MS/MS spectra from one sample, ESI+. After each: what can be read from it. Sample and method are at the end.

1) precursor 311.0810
"92.0495","19" C6H6N+
"108.0445","35" C6H6NO+
"155.0692","5"
"156.0116","67" C6H6NO2S+
"156.0769","77" C6H10N3O2+
"157.0151","4"
"157.0800","5"
"218.0231","11" C6H8N3O4S+ (loss of C6H7N)
"245.1034","19" C12H13N4O2+ (loss of H2O2S)
"311.0810","100" C12H15N4O4S+ (precursor)
-> Level 2: Sulfadimethoxine | C12H14N4O4S | [M+H]+ | COc1cc(NS(=O)(=O)c2ccc(N)cc2)nc(OC)n1 Ambiguous: Sulfadoxine (COc1ncnc(NS(=O)(=O)c2ccc(N)cc2)c1OC) fits too. Class: Benzene and substituted derivatives. RT = 3.4 min

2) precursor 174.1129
"86.0966","100" C5H12N+ (loss of C3H4O3)
"87.0442","6" C4H7O2+ (loss of C4H9NO)
"87.1000","6"
"100.1121","10" C6H14N+ (loss of C2H2O3)
"106.9921","6"
"125.0029","10"
"128.1073","23" C7H14NO+ (loss of CH2O2)
"128.1438","7"
"132.1023","25" C6H14NO2+ (loss of C2H2O)
"146.0604","27"
-> Likely formula C8H15NO3 ([M+H]+, ion C8H16NO3+). Class: Carboxylic acids and derivatives. (p = 0.99). RT = 2.4 min.
Chance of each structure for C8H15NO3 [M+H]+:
N-acetyl-l-leucine, CC(=O)NC(CC(C)C)C(=O)O (0.44)
N-Acetyl-allo-isoleucine, CCC(C)C(NC(C)=O)C(=O)O (0.07)
N-acetyl-d-norleucine, CCCCC(NC(C)=O)C(=O)O (0.06)
something else (0.43)

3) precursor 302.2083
"70.0655","29" C4H8N+
"72.0811","67" C4H10N+
"84.0811","5" C5H10N+
"86.0966","21" C5H12N+
"132.1022","9" C6H14NO2+
"141.0326","6"
"143.1182","100" C7H15N2O+
"157.1340","5" C8H17N2O+
"171.1129","27" C8H15N2O2+
"177.0505","9"
-> Likely formula C14H27N3O4 ([M+H]+, ion C14H28N3O4+). (p = 0.97). RT = 2.1 min.
Chance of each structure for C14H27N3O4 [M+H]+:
Ala-Val-Ile, CCC(C)C(NC(=O)C(NC(=O)C(C)N)C(C)C)C(=O)O (0.17)
Ala-Val-Leu, CC(C)CC(NC(=O)C(NC(=O)C(C)N)C(C)C)C(=O)O (0.12)
something else (0.71)

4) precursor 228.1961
"67.0546","28" C5H7+
"69.0702","22" C5H9+
"81.0701","38" C6H9+
"83.0857","43" C6H11+
"95.0856","100" C7H11+
"97.1013","25" C7H13+
"109.1014","63" C8H13+
"133.1014","27" C10H13+ (loss of C3H13NO2)
"175.1485","61" C13H19+ (loss of 2 H2O + NH3)
"193.1593","31" C13H21O+ (loss of H2O + NH3)
-> The ion is C13H26NO2+. Class: Fatty Acyls. (p = 1.00). RT = 4.1 min

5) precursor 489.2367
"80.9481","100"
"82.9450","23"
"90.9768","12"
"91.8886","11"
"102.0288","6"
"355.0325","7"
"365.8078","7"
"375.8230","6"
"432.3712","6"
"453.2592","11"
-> Not annotated. RT = 3.8 min

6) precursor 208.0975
"84.9599","17"
"87.0443","3"
"102.9705","3"
"120.0811","100" C8H10N+ (loss of C3H4O3)
"121.0844","11"
"125.9866","5"
"143.9973","8"
"162.0915","14" C10H12NO+ (loss of CH2O2)
"166.0865","24" C9H12NO2+ (loss of C2H2O)
"167.0904","3"
-> [M+H]+ of C11H13NO3. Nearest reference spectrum N-acetylphenylalanine, CC(=O)NC(Cc1ccccc1)C(=O)O; the fit is partial, so an isomer is as likely. RT = 2.6 min

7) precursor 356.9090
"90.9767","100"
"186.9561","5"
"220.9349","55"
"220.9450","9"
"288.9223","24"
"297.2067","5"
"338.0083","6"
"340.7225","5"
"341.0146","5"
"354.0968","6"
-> No annotation. RT = 4.2 min

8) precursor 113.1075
"58.0656","14" C3H8N+ (loss of C3H5N)
"70.0655","89" C4H8N+ (loss of C2H5N)
"71.0294","65"
"72.0811","42" C4H10N+ (loss of C2H3N)
"72.9374","15"
"80.0346","16"
"85.0762","13" C4H9N2+ (loss of C2H4)
"86.0602","10"
"96.0808","100" C6H10N+ (loss of NH3)
"113.1075","51" C6H13N2+ (precursor)
-> The ion is C6H13N2+. (p = 1.00). RT = 4.1 min

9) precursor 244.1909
"81.0701","11" C6H9+
"83.0857","9" C6H11+
"95.0856","8" C7H11+
"107.0857","7" C8H11+
"121.1015","6" C9H13+
"163.1482","14" C12H19+ (loss of CH7NO3)
"180.1750","28" C12H22N+ (loss of CH2O2 + H2O)
"208.1699","11" C13H22NO+ (loss of 2 H2O)
"226.1803","100" C13H24NO2+ (loss of H2O)
"227.1837","15"
-> Likely formula C13H25NO3 ([M+H]+, ion C13H26NO3+). Class: Fatty Acyls. (p = 0.99). RT = 3.8 min.
Chance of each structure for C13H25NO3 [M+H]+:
13-amino-13-oxotridecanoic acid, NC(=O)CCCCCCCCCCCC(=O)O (in silico) (0.21)
something else (0.79)

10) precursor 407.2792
"213.1641","18" C16H21+
"243.1381","45"
"245.1540","15" C16H21O2+
"271.1697","19"
"307.2422","42" C23H31+
"335.2371","40" C24H31O+ (loss of H8O4)
"353.2477","100" C24H33O2+ (loss of 3 H2O)
"354.2511","35"
"371.2581","30" C24H35O3+ (loss of 2 H2O)
"389.2683","16" C24H37O4+ (loss of H2O)
-> [M+H]+, C24H38O5, CC(CCC(=O)O)C1CCC2C3C(O)CC4CC(O)CCC4(C)C3CC(=O)C12C, 3-alpha-7-beta-12-keto [level 2]. RT = 4.0 min

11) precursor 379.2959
"72.0811","46" C4H10N+
"81.0701","11" C6H9+
"147.0809","11" C10H11O+
"163.0754","12" C10H11O2+
"245.1902","13" C17H25O+
"273.1851","12"
"344.2585","33" C22H34NO2+ (loss of H2O + NH3)
"361.2853","100" C22H37N2O2+ (loss of H2O)
"362.2884","21"
"379.2958","23" C22H39N2O3+ (precursor)
-> Likely formula C22H38N2O3 ([M+H]+, ion C22H39N2O3+). (p = 0.89). RT = 3.9 min

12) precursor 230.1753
"83.0858","10" C6H11+
"97.0650","8" C6H9O+
"121.1017","8" C9H13+
"149.1328","24" C11H17+ (loss of CH7NO3)
"166.1594","25" C11H20N+ (loss of CH2O2 + H2O)
"167.1432","11" C11H19O+ (loss of CH5NO2)
"194.1547","11" C12H20NO+ (loss of 2 H2O)
"195.1387","8" C12H19O2+ (loss of H2O + NH3)
"212.1649","100" C12H22NO2+ (loss of H2O)
"213.1683","17"
-> Likely formula C12H23NO3 ([M+H]+, ion C12H24NO3+). Class: Fatty Acyls. (p = 0.96). RT = 3.5 min.
Chance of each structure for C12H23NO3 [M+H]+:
12-amino-12-oxododecanoic acid, NC(=O)CCCCCCCCCCC(=O)O (in silico) (0.21)
something else (0.79)

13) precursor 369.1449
"123.0443","26" C7H7O2+
"130.0655","8" C9H8N+
"132.0812","4" C9H10N+
"146.0603","17" C9H8NO+
"159.0918","47" C10H11N2+
"160.0950","5"
"188.0711","100" C11H10NO2+
"189.0744","12"
"205.0976","33" C11H13N2O2+
"323.1392","12" C19H19N2O3+ (loss of CH2O2)
-> Level 3: related to the [M+H]+ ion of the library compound, O=C(CCc1ccccc1)NC(Cc1c[nH]c2ccccc12)C(=O)O, with +O2 (+31.9898 Da). Formula C20H20N2O5, [M+H]+. Most simply two more oxygens, position undetermined. The formula is firmer than the structure. RT = 3.2 min

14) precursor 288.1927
"72.0811","32" C4H10N+
"86.0966","76" C5H12N+
"90.9767","18"
"118.0863","10" C5H12NO2+
"129.1026","100" C6H13N2O+
"132.1022","16" C6H14NO2+
"143.1183","81" C7H15N2O+
"144.1216","9"
"157.0972","26" C7H13N2O2+
"171.1130","18" C8H15N2O2+
-> Likely formula C13H25N3O4 ([M+H]+, ion C13H26N3O4+). Class: Carboxylic acids and derivatives. (p = 0.94). RT = 2.1 min.
Chance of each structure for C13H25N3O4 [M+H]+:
Gly-Val-Leu, CC(C)CC(NC(=O)C(NC(=O)CN)C(C)C)C(=O)O (0.32)
Gly-Val-Ile, CCC(C)C(NC(=O)C(NC(=O)CN)C(C)C)C(=O)O (0.07)
something else (0.61)

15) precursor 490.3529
"70.0655","17" C4H8N+
"121.0650","20" C8H9O+
"161.1326","25" C12H17+
"255.2108","21" C19H27+
"273.2215","60" C19H29O+
"383.2949","27" C26H39O2+
"412.3212","25" C27H42NO2+ (loss of C2H6O3)
"430.3322","100" C27H44NO3+ (loss of C2H4O2)
"431.3358","22"
"490.3528","53" C29H48NO5+ (precursor)
-> The ion is C29H48NO5+. Class: Steroids and steroid derivatives. (p = 1.00). RT = 3.7 min

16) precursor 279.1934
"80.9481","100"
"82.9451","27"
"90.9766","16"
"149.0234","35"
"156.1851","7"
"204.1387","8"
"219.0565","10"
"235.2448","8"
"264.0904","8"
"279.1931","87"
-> Unassigned. RT = 3.5 min

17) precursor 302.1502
"70.0655","20"
"86.0966","13"
"114.0552","22"
"116.0708","20"
"132.0811","20" C9H10N+
"143.1182","26"
"144.0812","14" C10H10N+
"159.0918","100" C10H11N2+
"170.0603","25" C11H8NO+
"285.1235","46" C16H17N2O3+ (loss of NH3)
-> Level 3: C16H19N3O3 | [M+H]+ | trp-pro or isomer | NC(Cc1c[nH]c2ccccc12)C(=O)N1CCCC1C(=O)O. RT = 2.5 min

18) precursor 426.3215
"145.1014","5" C11H13+
"159.1169","6" C12H15+
"213.1640","8" C16H21+
"245.1537","7"
"319.2421","6"
"337.2527","7" C24H33O+ (loss of H11NO4)
"355.2632","100" C24H35O2+ (loss of H9NO3)
"356.2666","28"
"373.2738","32" C24H37O3+ (loss of 2 H2O + NH3)
"374.2772","9"
-> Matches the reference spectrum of cholic acid. Formula C24H40O5, ion [M+NH4]+, structure CC(CCC(=O)O)C1CCC2C3C(O)CC4CC(O)CCC4(C)C3CC(O)C12C. RT = 4.3 min

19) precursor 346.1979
"72.0811","48" C4H10N+
"86.0966","21" C5H12N+
"127.0870","11" C6H11N2O+
"132.1022","9" C6H14NO2+
"142.0867","7" C7H12NO2+
"187.1082","100" C8H15N2O3+
"188.1116","10"
"201.1243","10" C9H17N2O3+
"215.1028","18" C9H15N2O4+
"247.1289","16" C10H19N2O5+ (loss of C5H9NO)
-> Likely formula C15H27N3O6 ([M+H]+, ion C15H28N3O6+). (p = 0.98). RT = 2.2 min.
Chance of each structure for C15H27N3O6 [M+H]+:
Val-Asp-Ile, CCC(C)C(NC(=O)C(CC(=O)O)NC(=O)C(N)C(C)C)C(=O)O (0.09)
Val-Asp-Leu, CC(C)CC(NC(=O)C(CC(=O)O)NC(=O)C(N)C(C)C)C(=O)O (0.07)
something else (0.84)

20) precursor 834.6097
"159.1170","3"
"213.1641","4"
"245.1537","4" C16H21O2+
"319.2422","4" C24H31+
"337.2528","7" C24H33O+
"355.2634","100" C24H35O2+
"356.2667","24"
"373.2740","55" C24H37O3+
"374.2773","14"
"426.3217","10" C24H44NO5+
-> The ion is C48H84NO10+. (p = 0.95). RT = 4.3 min

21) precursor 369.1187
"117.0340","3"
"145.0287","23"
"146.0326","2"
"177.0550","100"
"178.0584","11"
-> Unknown. RT = 2.6 min

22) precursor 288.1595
"90.9766","21"
"97.0649","5" C6H9O+
"111.0805","4" C7H11O+
"137.0601","17" C8H9O2+
"203.0708","100" C12H11O3+ (loss of C5H11N)
"204.0739","11"
"220.9351","6"
"226.1800","31"
"270.0264","4"
"288.1595","56" C17H22NO3+ (precursor)
-> The ion is C17H22NO3+. (p = 0.99). RT = 4.0 min

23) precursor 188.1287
"57.0341","7" C3H5O+
"71.0496","4"
"72.0812","5" C4H10N+
"86.0966","100" C5H12N+
"87.1000","6"
"111.0808","3"
"125.0965","6" C8H13O+ (loss of CH5NO2)
"132.1023","33" C6H14NO2+ (loss of C3H4O)
"133.1057","4"
"142.1231","14" C8H16NO+ (loss of CH2O2)
-> Likely formula C9H17NO3 ([M+H]+, ion C9H18NO3+). (p = 0.96). RT = 2.8 min.
Chance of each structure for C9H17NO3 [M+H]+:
4-methyl-2-(propanoylamino)pentanoic acid, CCC(=O)NC(CC(C)C)C(=O)O (0.21)
something else (0.79)

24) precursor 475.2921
"70.0655","76" C4H8N+
"72.0810","11" C4H10N+
"89.0599","2"
"120.0811","21" C8H10N+
"219.1493","9" C13H19N2O+
"220.1528","2"
"229.1549","100" C11H21N2O3+
"230.1583","14"
"247.1442","2"
-> The ion is C25H39N4O5+. Class: Polypeptides. (p = 1.00). RT = 3.0 min

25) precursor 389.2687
"149.0235","89" C8H5O3+
"227.1431","22" C16H19O+
"245.1537","24" C16H21O2+
"271.1694","30" C18H23O2+
"317.2264","32" C24H29+ (loss of H8O4)
"335.2371","75" C24H31O+ (loss of 3 H2O)
"336.2404","25"
"353.2477","100" C24H33O2+ (loss of 2 H2O)
"354.2511","29"
"371.2583","42" C24H35O3+ (loss of H2O)
-> The ion is C24H37O4+. Class: Steroids and steroid derivatives. (p = 1.00). RT = 4.0 min

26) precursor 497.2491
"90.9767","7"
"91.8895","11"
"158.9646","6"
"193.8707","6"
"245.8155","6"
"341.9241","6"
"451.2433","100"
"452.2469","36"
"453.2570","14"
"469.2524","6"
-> Unassigned. RT = 3.8 min

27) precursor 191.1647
"57.0704","17" C4H9+
"59.0496","100" C3H7O+
"60.0529","2"
"100.0245","5"
"105.9632","2"
"110.0089","6"
"119.0494","18"
"128.0196","41"
"129.0203","4"
"146.0300","5"
-> Likely formula C10H22O3 ([M+H]+, ion C10H23O3+). Class: Organooxygen compounds. (p = 0.91). RT = 3.6 min.
Chance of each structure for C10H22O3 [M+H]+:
1-(1-butoxypropan-2-yloxy)propan-2-ol, CCCCOCC(C)OCC(C)O (0.27)
2-(2-butoxypropoxy)propan-1-ol, CCCCOC(C)COC(C)CO (0.05)
3-(3-butoxypropoxy)propan-1-ol, CCCCOCCCOCCCO (in silico) (0.03)
1-(2-butoxypropoxy)propan-2-ol, CCCCOC(C)COCC(C)O (0.03)
something else (0.62)

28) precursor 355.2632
"95.0855","10" C7H11+
"105.0700","11" C8H9+
"107.0856","12" C8H11+
"119.0858","11" C9H11+
"133.1015","10" C10H13+
"145.1015","13" C11H13+
"147.1171","11" C11H15+
"159.1169","14" C12H15+
"213.1641","16" C16H21+
"355.2633","100" C24H35O2+ (precursor)
-> The ion is C24H35O2+. Class: Steroids and steroid derivatives. Possibly formed in the source. (p = 1.00). RT = 4.3 min

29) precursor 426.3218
"95.0858","5" C7H11+
"145.1016","6" C11H13+
"159.1172","5" C12H15+
"213.1640","8" C16H21+
"319.2433","5"
"337.2524","10" C24H33O+ (loss of H11NO4)
"355.2634","100" C24H35O2+ (loss of H9NO3)
"356.2669","32"
"373.2741","21" C24H37O3+ (loss of 2 H2O + NH3)
"374.2781","6"
-> [M+NH4]+ of C24H40O5: cholic acid, CC(CCC(=O)O)C1CCC2C3C(O)CC4CC(O)CCC4(C)C3CC(O)C12C, or an isomer much like it. Class: Steroids and steroid derivatives. (p = 0.98). RT = 3.8 min.
Chance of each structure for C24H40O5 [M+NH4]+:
cholic acid, CC(CCC(=O)O)C1CCC2C3C(O)CC4CC(O)CCC4(C)C3CC(O)C12C (0.45)
Muricholic acid, CC(CCC(=O)O)C1CCC2C3C(O)C(O)C4CC(O)CCC4(C)C3CCC12C (0.10)
CC(CCC(=O)O)C1C(O)CC2C3C(O)CC4CCCCC4(C)C3CC(O)C21C (0.07)
CC(CCC(=O)O)C1CC(O)C2C3CCC4CC(O)CCC4(C)C3C(O)CC12C (0.05)
1,3,12-Trihydroxycholan-24-oic acid, CC(CCC(=O)O)C1CCC2C3CCC4CC(O)CC(O)C4(C)C3CC(O)C12C (0.04)
something else (0.29)

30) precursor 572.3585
"136.0762","61" C8H10NO+
"165.0551","50" C9H9O3+
"182.0816","100" C9H12NO3+
"209.1329","29" C16H17+
"213.1642","14" C16H21+
"319.2422","37" C24H31+
"320.2466","13"
"337.2528","51" C24H33O+
"338.2556","16"
"518.3278","22" C33H44NO4+ (loss of 3 H2O)
-> Level 3: C33H49NO7 | [M+H]+ | Tyr-CA or isomer | CC(CCC(=O)NC(Cc1ccc(O)cc1)C(=O)O)C1CCC2C3C(O)CC4CC(O)CCC4(C)C3CC(O)C12C. RT = 4.1 min

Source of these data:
Species: Homo sapiens
Instrument: Q Exactive
Study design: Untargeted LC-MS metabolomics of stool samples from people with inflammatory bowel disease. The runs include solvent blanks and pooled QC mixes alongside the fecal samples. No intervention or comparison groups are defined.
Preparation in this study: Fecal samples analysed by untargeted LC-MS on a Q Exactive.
Clinical group: inflammatory bowel disease
Material: feces
Data set: IBD Stool Samples Metabolomics
